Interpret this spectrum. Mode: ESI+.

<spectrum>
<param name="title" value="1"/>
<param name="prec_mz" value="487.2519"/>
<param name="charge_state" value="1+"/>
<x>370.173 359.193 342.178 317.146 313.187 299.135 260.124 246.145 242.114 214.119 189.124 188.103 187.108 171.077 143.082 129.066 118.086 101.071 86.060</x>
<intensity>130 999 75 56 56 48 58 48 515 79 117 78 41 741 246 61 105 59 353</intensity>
<label>"C15H24N5O6+ (loss of C5H11NO2)" "C15H27N4O6+ (loss of C5H8N2O2)" "C14H24N5O5+ (loss of C6H11NO3)" "C12H21N4O6+ (loss of C8H14N2O2)" "" "C12H19N4O5+ (loss of C8H16N2O3)" "C10H18N3O5+" "C10H20N3O4+" "C10H16N3O4+" "C9H16N3O3+" "C8H17N2O3+" "C7H14N3O3+" "C8H15N2O3+" "" "C6H11N2O2+" "C5H9N2O2+" "C5H12NO2+" "C4H9N2O+" "C4H8NO+"</label>
</spectrum>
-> C20H35N6O8+; most likely C20H34N6O8 as [M+H]+. No structure assigned. Class: Carboxylic acids and derivatives. Elutes at 0.6 min.

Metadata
Organism or sample type: Bacillus
Acquired on: Q Exactive
Preparation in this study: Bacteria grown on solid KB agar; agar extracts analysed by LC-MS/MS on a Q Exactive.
Time: 48 h
Project: Pseud Bac interaction
